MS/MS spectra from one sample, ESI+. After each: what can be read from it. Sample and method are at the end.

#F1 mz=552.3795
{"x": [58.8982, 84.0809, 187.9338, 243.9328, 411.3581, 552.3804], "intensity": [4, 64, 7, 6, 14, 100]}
Unassigned. RT 440 s.

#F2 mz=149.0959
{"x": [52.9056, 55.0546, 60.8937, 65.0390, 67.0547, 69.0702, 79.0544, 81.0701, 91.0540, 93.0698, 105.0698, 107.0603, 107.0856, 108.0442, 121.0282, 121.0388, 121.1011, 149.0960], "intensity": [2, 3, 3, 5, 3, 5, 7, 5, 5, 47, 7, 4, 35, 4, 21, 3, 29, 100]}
Composition C10H13O+; not identified further. (p = 1.00). RT 442 s.
Assigned peaks: 55.0546 C4H7+ loss of C6H6O; 65.0390 C5H5+ loss of C5H8O; 67.0547 C5H7+ loss of C5H6O; 69.0702 C5H9+ loss of C5H4O; 79.0544 C6H7+ loss of C4H6O; 81.0701 C6H9+ loss of C4H4O; 91.0540 C7H7+ loss of C3H6O; 93.0698 C7H9+ loss of C3H4O; 105.0698 C8H9+ loss of C2H4O; 107.0856 C8H11+ loss of C2H2O; 121.1011 C9H13+ loss of CO; 149.0960 C10H13O+ precursor

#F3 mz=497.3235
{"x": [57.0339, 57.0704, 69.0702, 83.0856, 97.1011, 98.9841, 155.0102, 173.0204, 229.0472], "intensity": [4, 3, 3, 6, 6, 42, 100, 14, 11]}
[M+H]+ of LPG O-18:1, C24H49O8P. (p = 0.95). RT 446 s.
Assigned peaks: 83.0856 C6H11+; 97.1011 C7H13+; 98.9841 H4O4P+; 155.0102 C3H8O5P+; 173.0204 C3H10O6P+; 229.0472 C6H14O7P+

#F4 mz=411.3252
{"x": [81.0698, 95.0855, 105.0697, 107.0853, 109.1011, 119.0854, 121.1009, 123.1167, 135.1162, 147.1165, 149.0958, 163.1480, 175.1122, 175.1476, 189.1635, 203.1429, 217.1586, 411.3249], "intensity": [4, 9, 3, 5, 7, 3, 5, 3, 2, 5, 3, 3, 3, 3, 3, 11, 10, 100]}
Composition C28H43O2+; not identified further. (p = 0.99). RT 441 s.
Assigned peaks: 81.0698 C6H9+; 95.0855 C7H11+; 105.0697 C8H9+; 107.0853 C8H11+; 109.1011 C8H13+; 119.0854 C9H11+; 121.1009 C9H13+; 123.1167 C9H15+; 135.1162 C10H15+; 147.1165 C11H15+; 149.0958 C10H13O+; 163.1480 C12H19+; 175.1122 C12H15O+; 175.1476 C13H19+; 189.1635 C14H21+; 203.1429 C14H19O+; 217.1586 C15H21O+ loss of C13H22O; 411.3249 C28H43O2+ precursor

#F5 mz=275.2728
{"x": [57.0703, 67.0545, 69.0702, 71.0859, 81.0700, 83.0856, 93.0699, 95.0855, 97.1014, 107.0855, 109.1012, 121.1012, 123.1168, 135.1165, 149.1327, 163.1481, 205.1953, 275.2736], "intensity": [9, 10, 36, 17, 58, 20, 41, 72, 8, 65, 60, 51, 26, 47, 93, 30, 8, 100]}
Composition C20H35+; not identified further. (p = 1.00). RT 441 s.
Assigned peaks: 57.0703 C4H9+; 67.0545 C5H7+; 69.0702 C5H9+; 71.0859 C5H11+; 81.0700 C6H9+ loss of C14H26; 83.0856 C6H11+ loss of C14H24; 93.0699 C7H9+ loss of C13H26; 95.0855 C7H11+ loss of C13H24; 97.1014 C7H13+ loss of C13H22; 107.0855 C8H11+ loss of C12H24; 109.1012 C8H13+ loss of C12H22; 121.1012 C9H13+ loss of C11H22; 123.1168 C9H15+ loss of C11H20; 135.1165 C10H15+ loss of C10H20; 149.1327 C11H17+ loss of C9H18; 163.1481 C12H19+ loss of C8H16; 205.1953 C15H25+ loss of C5H10; 275.2736 C20H35+ precursor

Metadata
Species: Mus musculus
Acquired on: Q Exactive
Sample: method: C18 reverse phase, positive mode, Q Exactive; extract: methanol-water (1:1); treatment: MV; latitude and longitude as deposited: 42.06 N, 87.67 W; time: surgery; material: stool; strain: C57BL/6N; sleep: sleep deprivation
Data set: ONR Primary - Stool
Tags: sleep, GNPS, ONR, Stool, Metabolomics
